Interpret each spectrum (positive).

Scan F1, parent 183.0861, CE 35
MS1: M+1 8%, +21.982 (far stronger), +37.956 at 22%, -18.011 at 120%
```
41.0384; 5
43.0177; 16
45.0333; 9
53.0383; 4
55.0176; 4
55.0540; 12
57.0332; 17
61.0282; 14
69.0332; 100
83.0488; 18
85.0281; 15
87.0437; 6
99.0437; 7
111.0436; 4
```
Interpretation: [M+H]+ of C6H14O6. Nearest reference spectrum Mannitol, OCC(O)C(O)C(O)C(O)CO; the fit is partial, so an isomer is as likely. (Organic oxygen compounds > Organooxygen compounds). Retention 1.1 min.
Annotated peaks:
  53.0383 C4H5+
  55.0176 C3H3O+
  55.0540 C4H7+
  57.0332 C3H5O+
  61.0282 C2H5O2+
  69.0332 C4H5O+
  83.0488 C5H7O+
  85.0281 C4H5O2+ (loss of C2H10O4)
  87.0437 C4H7O2+ (loss of C2H8O4)
  99.0437 C5H7O2+ (loss of CH8O4)
  111.0436 C6H7O2+ (loss of H8O4)

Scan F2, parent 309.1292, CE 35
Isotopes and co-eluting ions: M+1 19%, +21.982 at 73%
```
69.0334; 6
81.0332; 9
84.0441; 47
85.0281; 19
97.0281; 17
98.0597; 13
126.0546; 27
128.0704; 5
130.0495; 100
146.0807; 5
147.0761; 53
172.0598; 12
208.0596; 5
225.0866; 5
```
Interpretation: Likely formula C11H20N2O8 ([M+H]+, ion C11H21N2O8+). Class: Carboxylic acids and derivatives. Confidence 0.97. Retention 1.1 min.
Annotated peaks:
  69.0334 C4H5O+
  81.0332 C5H5O+
  84.0441 C4H6NO+
  85.0281 C4H5O2+
  97.0281 C5H5O2+
  98.0597 C5H8NO+
  126.0546 C6H8NO2+
  128.0704 C6H10NO2+
  130.0495 C5H8NO3+
  146.0807 C6H12NO3+
  147.0761 C5H11N2O3+
  172.0598 C7H10NO4+
  208.0596 C10H10NO4+
  225.0866 C10H13N2O4+ (loss of CH8O4)
Chance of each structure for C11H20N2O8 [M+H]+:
  NC(=O)CCC(NCC1(O)OCC(O)C(O)C1O)C(=O)O, p=0.12
  NC(=O)CCC(NCC(=O)C(O)C(O)C(O)CO)C(=O)O, p=0.10
  NC(=O)CCC(NC(C=O)C(O)C(O)C(O)CO)C(=O)O (in silico), p=0.09
  NC(=O)CCC(NC1OC(CO)C(O)C(O)C1O)C(=O)O, p=0.05
  something else, p=0.64

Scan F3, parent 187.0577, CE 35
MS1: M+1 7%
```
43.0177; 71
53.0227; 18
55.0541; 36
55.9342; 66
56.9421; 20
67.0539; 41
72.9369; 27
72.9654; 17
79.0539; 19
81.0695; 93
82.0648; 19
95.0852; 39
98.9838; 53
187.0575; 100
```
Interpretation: Ion formula C6H12NaO5+; adduct and structure open. Confidence 0.94. Retention 1.2 min.
Annotated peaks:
  43.0177 C2H3O+
  55.0541 C4H7+
  67.0539 C5H7+
  79.0539 C6H7+
  187.0575 precursor
Chance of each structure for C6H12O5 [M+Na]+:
  Rhamnose, CC1OC(O)C(O)C(O)C1O, p=0.21
  1,5-anhydro-glucitol, OCC1OCC(O)C(O)C1O, p=0.10
  Desoxy-inosit, OC1CC(O)C(O)C(O)C1O, p=0.06
  Rhamnofuranose, CC(O)C1OC(O)C(O)C1O, p=0.05
  something else, p=0.58

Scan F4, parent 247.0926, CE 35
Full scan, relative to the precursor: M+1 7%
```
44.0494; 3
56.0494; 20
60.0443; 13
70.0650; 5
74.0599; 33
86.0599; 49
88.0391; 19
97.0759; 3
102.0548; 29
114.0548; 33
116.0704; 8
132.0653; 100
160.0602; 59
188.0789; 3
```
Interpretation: Ion formula C9H15N2O6+; adduct and structure open. Class: Carboxylic acids and derivatives. Confidence 1.00. Retention 1.3 min.
Annotated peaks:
  56.0494 C3H6N+
  60.0443 C2H6NO+
  70.0650 C4H8N+
  74.0599 C3H8NO+
  86.0599 C4H8NO+
  88.0391 C3H6NO2+
  102.0548 C4H8NO2+
  114.0548 C5H8NO2+
  116.0704 C5H10NO2+
  132.0653 C5H10NO3+
  160.0602 C6H10NO4+ (loss of C3H5NO2)

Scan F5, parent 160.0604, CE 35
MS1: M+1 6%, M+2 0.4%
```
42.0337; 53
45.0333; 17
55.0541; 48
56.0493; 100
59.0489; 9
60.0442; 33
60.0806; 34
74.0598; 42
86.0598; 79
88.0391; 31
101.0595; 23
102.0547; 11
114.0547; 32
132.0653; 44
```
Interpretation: Ion formula C6H10NO4+; adduct and structure open. Class: Carboxylic acids and derivatives. May be an in-source fragment. Confidence 0.99. May be an in-source fragment of F4. Retention 1.3 min.
Annotated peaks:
  42.0337 C2H4N+
  45.0333 C2H5O+
  55.0541 C4H7+
  56.0493 C3H6N+
  59.0489 C3H7O+
  60.0442 C2H6NO+
  60.0806 C3H10N+ (loss of C3O4)
  74.0598 C3H8NO+ (loss of C3H2O3)
  86.0598 C4H8NO+ (loss of C2H2O3)
  88.0391 C3H6NO2+ (loss of C3H4O2)
  101.0595 C5H9O2+ (loss of CHNO2)
  102.0547 C4H8NO2+ (loss of C2H2O2)
  114.0547 C5H8NO2+ (loss of CH2O2)
  132.0653 C5H10NO3+ (loss of CO)

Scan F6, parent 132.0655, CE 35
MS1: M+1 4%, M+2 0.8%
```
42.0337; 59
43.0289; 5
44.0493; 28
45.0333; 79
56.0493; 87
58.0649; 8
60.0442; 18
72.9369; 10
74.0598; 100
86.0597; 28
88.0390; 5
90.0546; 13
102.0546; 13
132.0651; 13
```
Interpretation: Ion formula C5H10NO3+; adduct and structure open. Confidence 0.95. Possibly an in-source product of F4. Retention 1.3 min.
Annotated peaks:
  42.0337 C2H4N+ (loss of C3H6O3)
  44.0493 C2H6N+ (loss of C3H4O3)
  45.0333 C2H5O+ (loss of C3H5NO2)
  56.0493 C3H6N+ (loss of C2H4O3)
  58.0649 C3H8N+ (loss of C2H2O3)
  60.0442 C2H6NO+ (loss of C3H4O2)
  74.0598 C3H8NO+ (loss of C2H2O2)
  86.0597 C4H8NO+ (loss of CH2O2)
  88.0390 C3H6NO2+ (loss of C2H4O)
  90.0546 C3H8NO2+ (loss of C2H2O)
  102.0546 C4H8NO2+ (loss of CH2O)
  132.0651 precursor

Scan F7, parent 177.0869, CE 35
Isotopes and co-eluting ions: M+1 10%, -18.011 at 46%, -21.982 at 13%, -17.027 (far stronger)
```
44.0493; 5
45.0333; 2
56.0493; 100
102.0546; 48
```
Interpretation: Likely formula C6H12N2O4 ([M+H]+, ion C6H13N2O4+). Class: Carboxylic acids and derivatives. Confidence 0.85. Retention 1.3 min.
Annotated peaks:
  44.0493 C2H6N+
  56.0493 C3H6N+
  102.0546 C4H8NO2+ (loss of C2H5NO2)
Chance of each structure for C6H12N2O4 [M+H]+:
  Ethylenediaminediacetic acid, O=C(O)CNCCNCC(=O)O, p=0.23
  something else, p=0.77

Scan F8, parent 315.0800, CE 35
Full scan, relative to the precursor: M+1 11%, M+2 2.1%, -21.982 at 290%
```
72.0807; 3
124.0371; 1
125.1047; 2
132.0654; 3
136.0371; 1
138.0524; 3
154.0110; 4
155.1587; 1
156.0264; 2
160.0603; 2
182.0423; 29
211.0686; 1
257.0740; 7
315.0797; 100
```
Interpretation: Level 3: C10H16N2O8 | [M+Na]+ | EDTA or isomer | O=C(O)CN(CCN(CC(=O)O)CC(=O)O)CC(=O)O. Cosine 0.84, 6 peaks. Retention 1.4 min.
Annotated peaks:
  72.0807 C4H10N+
  138.0524 C5H9NNaO2+
  154.0110 C4H5NNaO4+
  156.0264 C4H7NNaO4+
  182.0423 C6H9NNaO4+
  257.0740 C8H14N2NaO6+ (loss of C2H2O2)
  315.0797 precursor

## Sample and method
Organism: Homo sapiens
Acquired on: Thermo Orbitrap Fusion Lumos Tribrid
Study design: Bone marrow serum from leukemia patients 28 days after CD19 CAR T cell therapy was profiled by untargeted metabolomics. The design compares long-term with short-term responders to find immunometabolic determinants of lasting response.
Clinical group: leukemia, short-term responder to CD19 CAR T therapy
Treatment: CD19 CAR T cell therapy
Method: reversed-phase positive
Time: day 28 after CAR T infusion
Material: bone marrow serum
Data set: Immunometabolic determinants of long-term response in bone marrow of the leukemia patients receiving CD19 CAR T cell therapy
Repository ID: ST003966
